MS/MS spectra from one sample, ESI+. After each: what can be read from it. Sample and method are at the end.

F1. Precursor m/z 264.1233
128.0708=1 [C6H10NO2+] 160.1121=3 [C11H14N+] 176.1070=1 [C11H14NO+ (C3H4O3 lost)] 190.0867=1 [C11H12NO2+ (C3H6O2 lost)] 196.0978=2 [C10H14NO3+ (C4H4O lost)] 200.1074=1 [C13H14NO+ (CH2O2 + H2O lost)] 203.0946=1 204.1384=1 214.1082=1 [C10H16NO4+ (C4H2 lost)] 218.0815=1 [C12H12NO3+ (C2H6O lost)] 218.1180=6 [C13H16NO2+ (CH2O2 lost)] 220.1338=1 [C13H18NO2+ (CO2 lost)] 222.1124=2 [C12H16NO3+ (C2H2O lost)] 228.1030=2 [C14H14NO2+ (2 H2O lost)] 246.0768=1 246.1126=14 [C14H16NO3+ (H2O lost)] 246.1353=2 264.1239=100 [C14H18NO4+ precursor]
Assignment: Likely formula C14H17NO4 ([M+H]+, ion C14H18NO4+). Estimated probability 0.87. It comes off at 2.5 min.

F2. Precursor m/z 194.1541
91.0544=57 [C7H7+] 102.0551=6 135.0441=7 147.1170=25 [C11H15+ (CH5NO lost)] 148.1123=5 [C10H14N+ (C2H6O lost)] 166.0862=6 176.0707=5 176.1072=19 194.1542=100 [C12H20NO+ precursor]
Assignment: Ion formula C12H20NO+; adduct and structure open. Estimated probability 0.98. It comes off at 2.5 min.

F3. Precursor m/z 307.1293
85.0287=2 [C4H5O2+] 88.0760=4 [C4H10NO+] 122.0603=3 [C7H8NO+] 124.0761=4 [C7H10NO+] 186.0771=4 [C8H12NO4+] 200.1070=2 [C13H14NO+] 201.1029=3 [C12H13N2O+] 243.1125=4 [C14H15N2O2+ (CH2O2 + H2O lost)] 244.0973=2 [C14H14NO3+ (CH5NO2 lost)] 245.1302=5 261.0792=2 261.1229=7 [C14H17N2O3+ (CH2O2 lost)] 263.1389=7 [C14H19N2O3+ (CO2 lost)] 271.1078=3 [C15H15N2O3+ (2 H2O lost)] 289.0811=6 289.1190=23 [C15H17N2O4+ (H2O lost)] 290.1011=5 307.1306=100 [C15H19N2O5+ precursor]
Assignment: Ion formula C15H19N2O5+; adduct and structure open. Estimated probability 0.99. It comes off at 2.7 min.

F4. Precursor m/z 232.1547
85.0287=100 [C4H5O2+] 86.0966=6 [C5H12N+] 87.0999=4 138.0555=5 173.0812=16 [C8H13O4+ (C3H9N lost)] 232.1547=32 [C11H22NO4+ precursor]
Assignment: Lipid: CAR 4:0 (C11H21NO4, [M+H]+). It comes off at 2.7 min.

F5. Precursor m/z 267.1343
105.0701=4 [C8H9+] 107.0857=3 [C8H11+] 121.0648=8 [C8H9O+] 138.0918=4 [C8H12NO+] 147.0806=4 [C10H11O+] 175.0757=3 [C11H11O2+ (C2H8N2O2 lost)] 176.0714=6 [C10H10NO2+ (C3H9NO2 lost)] 178.0864=4 [C10H12NO2+ (C3H7NO2 lost)] 179.0708=4 [C10H11O3+ (C3H8N2O lost)] 189.1040=6 208.0977=6 [C11H14NO3+ (C2H5NO lost)] 221.0933=4 221.1312=5 231.1152=6 249.0877=18 249.1241=42 [C13H17N2O3+ (H2O lost)] 250.1079=5 [C13H16NO4+ (NH3 lost)] 267.1348=100 [C13H19N2O4+ precursor]
Assignment: Ion formula C13H19N2O4+; adduct and structure open. Estimated probability 0.95. It comes off at 2.7 min.

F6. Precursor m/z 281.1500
123.0800=1 [C8H11O+] 124.0759=1 [C7H10NO+] 136.0617=2 162.0414=1 189.0906=1 [C12H13O2+ (C2H8N2O2 lost)] 190.0857=1 [C11H12NO2+ (C3H9NO2 lost)] 207.1142=2 217.0988=1 218.0815=1 [C12H12NO3+ (C2H9NO lost)] 221.1284=1 [C12H17N2O2+ (C2H4O2 lost)] 235.1075=2 [C12H15N2O3+ (C2H6O lost)] 236.0920=1 [C12H14NO4+ (C2H7N lost)] 245.1290=24 [C14H17N2O2+ (2 H2O lost)] 263.1030=5 263.1388=22 [C14H19N2O3+ (H2O lost)] 264.0864=2 264.1230=3 [C14H18NO4+ (NH3 lost)] 281.1497=100 [C14H21N2O4+ precursor]
Assignment: Ion formula C14H21N2O4+; adduct and structure open. Estimated probability 0.99. It comes off at 2.7 min.
Ranked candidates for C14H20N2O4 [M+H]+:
NCCCC(NC(Cc1ccccc1)C(=O)O)C(=O)O, p=15%
2,5-bis(propylamino)terephthalic acid, CCCNc1cc(C(=O)O)c(NCCC)cc1C(=O)O, p=9%
other, p=76%

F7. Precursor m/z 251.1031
88.0395=6 [C3H6NO2+] 138.1027=2 146.0602=25 [C9H8NO+] 151.0869=3 [C8H11N2O+] 163.0755=3 [C10H11O2+ (C2H4N2O2 lost)] 187.0280=25 188.1071=3 189.1393=6 190.0868=4 [C11H12NO2+ (CH3NO2 lost)] 201.1026=3 205.0385=13 205.0981=3 [C11H13N2O2+ (CH2O2 lost)] 205.1342=2 207.1136=3 [C11H15N2O2+ (CO2 lost)] 219.1127=7 233.0928=26 [C12H13N2O3+ (H2O lost)] 233.1291=20 251.1033=100 [C12H15N2O4+ precursor]
Assignment: Ion formula C12H15N2O4+; adduct and structure open. Estimated probability 0.98. It comes off at 2.7 min.

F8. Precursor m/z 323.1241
124.0761=5 [C7H10NO+] 166.0981=12 [C10H14O2+•] 210.0878=5 216.1023=7 [C13H14NO2+] 259.1057=8 [C11H17NO6+•] 260.0925=6 [C14H14NO4+ (CH5NO2 lost)] 261.1235=6 [C14H17N2O3+ (CH2O3 lost)] 262.1074=5 [C14H16NO4+ (CH3NO2 lost)] 263.1021=6 [C13H15N2O4+ (C2H4O2 lost)] 277.1192=21 [C14H17N2O4+ (CH2O2 lost)] 278.1025=6 [C14H16NO5+ (CH3NO lost)] 279.1337=7 [C14H19N2O4+ (CO2 lost)] 287.1005=8 305.0751=5 305.1133=37 [C15H17N2O5+ (H2O lost)] 305.1501=18 306.0973=7 [C15H16NO6+ (NH3 lost)] 323.1243=100 [C15H19N2O6+ precursor]
Assignment: Ion formula C15H19N2O6+; adduct and structure open. Estimated probability 0.99. It comes off at 2.8 min.

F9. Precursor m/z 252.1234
102.0551=17 [C4H8NO2+] 234.0752=4 234.1129=100 [C13H16NO3+ (H2O lost)] 252.1237=28 [C13H18NO4+ precursor]
Assignment: Likely formula C13H17NO4 ([M+H]+, ion C13H18NO4+). Estimated probability 0.89. It comes off at 2.8 min.

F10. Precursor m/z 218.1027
83.0494=13 [C5H7O+] 85.0286=94 [C4H5O2+] 99.0442=80 [C5H7O2+] 101.0235=14 [C4H5O3+] 101.0597=7 [C5H9O2+] 104.0264=6 120.0812=4 137.0599=15 [C8H9O2+ (CH7NO3 lost)] 155.0705=69 [C8H11O3+ (CH5NO2 lost)] 165.0550=7 [C9H9O3+ (2 H2O + NH3 lost)] 183.0655=50 [C9H11O4+ (H2O + NH3 lost)] 201.0760=100 [C9H13O5+ (NH3 lost)]
Assignment: Likely formula C9H12O5 ([M+NH4]+, ion C9H16NO5+). Estimated probability 0.97. It comes off at 2.8 min.

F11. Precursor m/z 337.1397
120.0811=3 [C8H10N+] 173.0963=2 [C12H13O+] 177.1028=2 [C10H13N2O+] 246.1010=3 273.0807=2 273.1217=4 [C12H19NO6+•] 275.1394=4 [C15H19N2O3+ (CH2O3 lost)] 277.1186=3 [C14H17N2O4+ (C2H4O2 lost)] 283.1070=2 291.0961=3 291.1335=6 [C15H19N2O4+ (CH2O2 lost)] 293.1502=3 [C15H21N2O4+ (CO2 lost)] 301.1185=11 [C16H17N2O4+ (2 H2O lost)] 305.1130=3 [C15H17N2O5+ (CH4O lost)] 319.0906=6 319.1290=31 [C16H19N2O5+ (H2O lost)] 320.1158=3 337.1402=100 [C16H21N2O6+ precursor]
Assignment: Tentative composition C16H21N2O6+. Estimated probability 0.85. It comes off at 2.9 min.

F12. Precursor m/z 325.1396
105.0699=5 [C8H9+] 124.0759=5 [C7H10NO+] 187.0752=5 [C12H11O2+] 191.0705=4 [C11H11O3+] 201.0908=5 [C13H13O2+] 209.1179=5 [C12H17O3+] 247.1081=5 [C13H15N2O3+ (C2H6O3 lost)] 261.1227=9 [C14H17N2O3+ (CH2O2 + H2O lost)] 262.1068=8 [C14H16NO4+ (CH5NO2 lost)] 263.1404=5 279.0955=6 279.1338=12 [C14H19N2O4+ (CH2O2 lost)] 289.1171=11 290.1028=5 [C15H16NO5+ (H2O + NH3 lost)] 307.0906=11 307.1297=43 [C15H19N2O5+ (H2O lost)] 308.1147=12 325.1407=100 [C15H21N2O6+ precursor]
Assignment: Likely formula C15H20N2O6 ([M+H]+, ion C15H21N2O6+). Estimated probability 0.84. It comes off at 2.9 min.

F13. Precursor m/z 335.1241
108.0812=8 [C7H10N+] 150.0917=5 [C9H12NO+] 168.1023=15 [C9H14NO2+] 193.0614=16 [C9H9N2O3+] 208.0841=10 [C10H12N2O3+•] 271.1067=6 273.1229=6 [C15H17N2O3+ (CH2O3 lost)] 275.1010=6 285.0870=12 [C15H13N2O4+ (CH6O2 lost)] 289.1178=18 [C15H17N2O4+ (CH2O2 lost)] 290.1037=6 [C15H16NO5+ (CH3NO lost)] 291.1354=6 299.1013=8 303.0977=14 [C15H15N2O5+ (CH4O lost)] 317.1131=37 [C16H17N2O5+ (H2O lost)] 317.1485=13 318.0981=5 [C16H16NO6+ (NH3 lost)] 335.1241=100 [C16H19N2O6+ precursor]
Assignment: Tentative composition C16H19N2O6+. Estimated probability 0.81. It comes off at 2.9 min.

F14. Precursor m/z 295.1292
86.0968=4 [C5H12N+] 152.0709=4 [C8H10NO2+] 161.0968=4 [C11H13O+] 175.0757=4 [C11H11O2+] 189.0894=5 190.0861=4 [C11H12NO2+] 203.1071=5 [C13H15O2+ (CH4N2O3 lost)] 231.1153=16 232.0972=6 [C13H14NO3+ (CH5NO2 lost)] 235.0596=9 [C12H11O5+ (C2H8N2 lost)] 249.1241=12 [C13H17N2O3+ (CH2O2 lost)] 259.1113=6 260.0926=5 [C14H14NO4+ (H2O + NH3 lost)] 277.0749=9 277.1189=39 [C14H17N2O4+ (H2O lost)] 277.1543=6 278.1033=6 [C14H16NO5+ (NH3 lost)] 295.1297=100 [C14H19N2O5+ precursor]
Assignment: Ion formula C14H19N2O5+; adduct and structure open. Estimated probability 1.00. It comes off at 3.0 min.

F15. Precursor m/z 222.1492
87.0443=7 [C4H7O2+] 91.0544=84 [C7H7+] 130.0866=17 [C6H12NO2+ (C7H8 lost)] 136.1125=4 [C9H14N+ (C4H6O2 lost)] 145.0651=4 [C10H9O+ (C3H11NO lost)] 163.0754=8 [C10H11O2+ (C3H9N lost)] 176.1063=5 [C11H14NO+ (C2H6O lost)] 204.1026=9 204.1217=6 222.1495=100 [C13H20NO2+ precursor]
Assignment: Ion formula C13H20NO2+; adduct and structure open. Estimated probability 1.00. It comes off at 3.0 min.

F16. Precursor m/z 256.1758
89.0599=100 [C4H9O2+ (piece *CCOCCO)] 133.0862=66 [C6H13O3+ (piece *CCOCCOCCO)] 151.0969=7 [C6H15O4+ (piece *OCCOCCOCCO)] 177.1125=9 [C8H17O4+ (piece *CCOCCOCCOCCO)] 182.1180=12 195.1232=4 [C8H19O5+ (piece *OCCOCCOCCOCCO)] 239.1495=69 [C10H23O6+ (NH3 lost)]
Assignment: Best structure, with high confidence: pentaethylene glycol, OCCOCCOCCOCCOCCO (C10H22O6, [M+NH4]+). Class: Organooxygen compounds. Estimated probability 0.91. It comes off at 3.0 min.
Ranked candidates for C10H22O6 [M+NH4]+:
pentaethylene glycol, OCCOCCOCCOCCOCCO, p=91%
other, p=9%

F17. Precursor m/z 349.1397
229.0971=4 [C13H13N2O2+] 230.1062=3 257.0900=4 281.0925=4 [C16H13N2O3+ (CH8O3 lost)] 285.1177=5 289.1187=32 [C15H17N2O4+ (C2H4O2 lost)] 299.1039=5 [C16H15N2O4+ (CH6O2 lost)] 303.1336=18 [C16H19N2O4+ (CH2O2 lost)] 317.1137=76 [C16H17N2O5+ (CH4O lost)] 331.0908=5 331.1294=29 [C17H19N2O5+ (H2O lost)] 349.1404=100 [C17H21N2O6+ precursor]
Assignment: Likely formula C17H20N2O6 ([M+H]+, ion C17H21N2O6+). Estimated probability 0.85. It comes off at 3.0 min.

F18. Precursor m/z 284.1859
87.0443=3 [C4H7O2+] 89.0599=3 103.0391=13 [C4H7O3+] 103.0755=5 [C5H11O2+] 112.0756=2 [C6H10NO+] 147.0654=2 [C6H11O4+] 152.1072=3 [C9H14NO+] 221.1022=6 238.1451=2 239.1499=3 242.9957=5 248.1650=2 [C15H22NO2+ (2 H2O lost)] 266.1027=4 266.1757=48 [C15H24NO3+ (H2O lost)] 284.1864=100 [C15H26NO4+ precursor]
Assignment: Ion formula C15H26NO4+; adduct and structure open. Estimated probability 0.91. It comes off at 3.1 min.

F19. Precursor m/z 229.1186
84.0447=72 [C4H6NO+] 86.0966=32 [C5H12N+] 116.0708=63 [C5H10NO2+] 118.0864=55 [C5H12NO2+] 138.0916=11 [C8H12NO+ (C2H5NO3 lost)] 155.1181=9 [C8H15N2O+ (C2H2O3 lost)] 183.1132=100 [C9H15N2O2+ (CH2O2 lost)] 229.1196=11 [C10H17N2O4+ precursor]
Assignment: Tentative: Pyroglutamylvaline (C10H16N2O4, [M+H]+), CC(C)C(NC(=O)C1CCC(=O)N1)C(=O)O, or a close isomer. Class: Organic acids and derivatives / Carboxylic acids and derivatives. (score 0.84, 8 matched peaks). It comes off at 3.1 min.

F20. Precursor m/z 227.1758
79.0545=2 [C6H7+] 93.0700=1 [C7H9+] 96.0809=22 [C6H10N+] 97.0649=1 [C6H9O+] 109.0651=2 [C7H9O+] 111.0443=1 [C6H7O2+] 113.1075=4 [C6H13N2+] 114.0916=15 [C6H12NO+] 115.0758=1 [C6H11O2+] 121.0648=1 [C8H9O+] 135.0809=1 [C9H11O+ (C3H12N2O lost)] 163.0755=2 167.0701=1 181.0862=3 209.1652=23 [C12H21N2O+ (H2O lost)] 227.1758=100 [C12H23N2O2+ precursor]
Assignment: Ion formula C12H23N2O2+; adduct and structure open. Estimated probability 1.00. It comes off at 3.2 min.

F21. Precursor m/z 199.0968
79.0545=6 [C6H7+] 81.0338=6 [C5H5O+] 93.0700=11 [C7H9+] 95.0492=7 [C6H7O+] 99.0442=66 [C5H7O2+] 105.0336=5 [C7H5O+ (C3H10O3 lost)] 107.0857=11 [C8H11+ (C2H4O4 lost)] 111.0443=10 [C6H7O2+ (C4H8O2 lost)] 111.0805=5 [C7H11O+ (C3H4O3 lost)] 121.0650=23 [C8H9O+ (C2H6O3 lost)] 125.0027=6 135.0806=30 [C9H11O+ (CH2O2 + H2O lost)] 139.0755=45 [C8H11O2+ (C2H4O2 lost)] 153.0554=7 [C8H9O3+ (C2H6O lost)] 153.0912=100 [C9H13O2+ (CH2O2 lost)] 163.0756=32 [C10H11O2+ (2 H2O lost)] 181.0861=59 [C10H13O3+ (H2O lost)] 199.0965=22 [C10H15O4+ precursor]
Assignment: Likely formula C10H14O4 ([M+H]+, ion C10H15O4+). Estimated probability 0.83. It comes off at 3.2 min.
Ranked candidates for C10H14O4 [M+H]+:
1-(2-methyl-5-oxooxolan-2-yl)pentane-1,4-dione, CC(=O)CCC(=O)C1(C)CCC(=O)O1, p=20%
other, p=80%

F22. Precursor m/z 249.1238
160.0759=2 [C10H10NO+ (C3H7NO2 lost)] 187.0875=1 [C11H11N2O+ (C2H6O2 lost)] 188.0942=2 [C11H12N2O+•] 189.1034=3 [C11H13N2O+ (C2H4O2 lost)] 203.0821=1 [C11H11N2O2+ (C2H6O lost)] 203.1193=5 204.1026=1 [C12H14NO2+ (CH3NO lost)] 205.1344=1 [C12H17N2O+ (CO2 lost)] 216.0898=1 231.0399=1 231.0801=2 231.1137=15 [C13H15N2O2+ (H2O lost)] 231.1487=4 232.0977=1 [C13H14NO3+ (NH3 lost)] 249.1241=100 [C13H17N2O3+ precursor]
Assignment: Ion formula C13H17N2O3+; adduct and structure open. Estimated probability 1.00. It comes off at 3.2 min.

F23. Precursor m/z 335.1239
138.0550=6 [C7H8NO2+] 159.0806=4 [C11H11O+] 169.0763=3 [C11H9N2+] 181.0759=10 [C12H9N2+] 199.0872=8 [C12H11N2O+] 244.0973=4 [C14H14NO3+ (C2H5NO3 lost)] 245.0927=39 [C13H13N2O3+ (C3H6O3 lost)] 271.1049=5 [C12H17NO6+•] 272.0905=3 273.1225=4 275.1021=4 [C14H15N2O4+ (C2H4O2 lost)] 289.1164=9 291.1307=4 294.0975=4 [C14H16NO6+ (C2H3N lost)] 299.1017=5 317.1159=28 317.1502=12 335.1238=100 [C16H19N2O6+ precursor]
Assignment: Ion formula C16H19N2O6+; adduct and structure open. Estimated probability 0.96. It comes off at 3.2 min.

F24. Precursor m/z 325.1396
140.0707=15 [C7H10NO2+] 201.0912=7 [C13H13O2+] 205.0848=8 215.1063=7 [C14H15O2+] 218.1181=7 [C13H16NO2+] 219.0988=7 220.0970=8 [C12H14NO3+] 261.0737=9 261.1234=10 [C14H17N2O3+ (CH2O2 + H2O lost)] 262.1064=12 265.1174=8 279.1342=15 [C14H19N2O4+ (CH2O2 lost)] 289.1166=14 290.1028=8 [C15H16NO5+ (H2O + NH3 lost)] 307.0901=12 307.1287=60 [C15H19N2O5+ (H2O lost)] 308.1117=18 325.1399=100 [C15H21N2O6+ precursor]
Assignment: Ion formula C15H21N2O6+; adduct and structure open. Estimated probability 0.99. It comes off at 3.2 min.

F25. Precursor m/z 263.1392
87.0442=12 [C4H7O2+] 159.0916=2 [C10H11N2+] 174.0914=1 [C11H12NO+ (C3H7NO2 lost)] 189.1029=2 [C11H13N2O+ (C3H6O2 lost)] 191.1541=3 [C12H19N2+ (C2O3 lost)] 201.1021=1 [C12H13N2O+ (C2H6O2 lost)] 202.1242=1 217.0974=4 [C12H13N2O2+ (C2H6O lost)] 217.1343=13 [C13H17N2O+ (CH2O2 lost)] 219.1137=1 [C12H15N2O2+ (C2H4O lost)] 219.1496=6 [C13H19N2O+ (CO2 lost)] 227.0837=2 231.1130=2 [C13H15N2O2+ (CH4O lost)] 235.1452=2 [C13H19N2O2+ (CO lost)] 245.0921=9 245.1289=22 [C14H17N2O2+ (H2O lost)] 246.1501=1 263.1398=100 [C14H19N2O3+ precursor]
Assignment: Ion formula C14H19N2O3+; adduct and structure open. Estimated probability 0.99. It comes off at 3.3 min.

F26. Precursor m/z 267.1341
117.0546=10 [C5H9O3+] 120.0809=26 [C8H10N+] 147.0812=5 [C10H11O+] 161.0964=4 [C11H13O+] 166.0864=36 [C9H12NO2+] 175.0746=6 [C11H11O2+ (C2H8N2O2 lost)] 176.1074=5 [C11H14NO+ (C2H5NO3 lost)] 203.1203=9 204.1033=6 217.0973=5 [C12H13N2O2+ (CH6O2 lost)] 221.1299=12 222.1119=6 [C12H16NO3+ (CH3NO lost)] 232.0975=5 [C13H14NO3+ (H2O + NH3 lost)] 235.1080=10 [C12H15N2O3+ (CH4O lost)] 249.0878=11 249.1248=31 250.1078=10 [C13H16NO4+ (NH3 lost)] 267.1348=100 [C13H19N2O4+ precursor]
Assignment: Likely formula C13H18N2O4 ([M+H]+, ion C13H19N2O4+). Estimated probability 0.95. It comes off at 3.3 min.

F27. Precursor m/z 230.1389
86.0967=8 [C5H12N+] 107.0496=9 [C7H7O+] 116.0712=11 [C5H10NO2+] 124.0761=8 [C7H10NO+] 130.0869=8 [C6H12NO2+] 139.0764=13 [C8H11O2+ (C3H9NO2 lost)] 142.0868=7 [C7H12NO2+ (C4H8O2 lost)] 152.1439=7 [C10H18N+ (CH2O4 lost)] 153.0547=100 [C8H9O3+ (C3H11NO lost)] 155.1264=6 167.0705=31 [C9H11O3+ (C2H9NO lost)] 170.0821=9 [C8H12NO3+ (C3H8O lost)] 170.1185=11 [C9H16NO2+ (C2H4O2 lost)] 184.0515=9 184.0980=14 [C9H14NO3+ (C2H6O lost)] 212.0927=18 212.1664=7 213.0760=57
Assignment: Ion formula C11H20NO4+; adduct and structure open. Estimated probability 0.96. It comes off at 3.3 min.

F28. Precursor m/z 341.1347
110.0716=31 124.0758=31 [C7H10NO+] 156.0769=36 161.0959=25 [C11H13O+] 189.0909=34 [C12H13O2+] 217.0853=30 [C13H13O3+] 231.1001=34 259.0946=32 277.1109=44 278.1016=25 287.0910=26 295.1271=40 305.1091=54 306.0976=30 [C15H16NO6+ (H2O + NH3 lost)] 323.1232=88 [C15H19N2O6+ (H2O lost)] 323.1619=29 324.1069=57 341.1332=100 [C15H21N2O7+ precursor]
Assignment: Ion formula C15H21N2O7+; adduct and structure open. This ion alone may not settle the call. Estimated probability 0.94. It comes off at 3.3 min.

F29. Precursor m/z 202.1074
79.0543=6 [C6H7+] 83.0494=10 [C5H7O+] 85.0286=19 [C4H5O2+] 86.0603=7 [C4H8NO+] 93.0699=8 [C7H9+] 107.0493=13 [C7H7O+ (C2H9NO3 lost)] 110.0602=6 [C6H8NO+ (C3H8O3 lost)] 111.0442=7 [C6H7O2+ (C3H9NO2 lost)] 121.0649=62 [C8H9O+ (CH7NO3 lost)] 125.0598=15 [C7H9O2+ (C2H7NO2 lost)] 128.0706=6 [C6H10NO2+ (C3H6O2 lost)] 139.0755=17 [C8H11O2+ (CH5NO2 lost)] 142.0862=9 [C7H12NO2+ (C2H4O2 lost)] 149.0599=100 [C9H9O2+ (2 H2O + NH3 lost)] 167.0705=30 [C9H11O3+ (H2O + NH3 lost)] 184.0426=7 185.0811=71 [C9H13O4+ (NH3 lost)] 202.1070=35 [C9H16NO4+ precursor]
Assignment: Ion formula C9H16NO4+; adduct and structure open. Estimated probability 0.97. It comes off at 3.3 min.

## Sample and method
Source given for the study: environmental samples
Mass spectrometer: Q Exactive
Method: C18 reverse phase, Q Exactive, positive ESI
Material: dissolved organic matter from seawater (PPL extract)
Extract: solid phase extraction (PPL), methanol
Title: Lab ETNP 2017 and 2018
Tags: DOM, marine metabolomes
Repository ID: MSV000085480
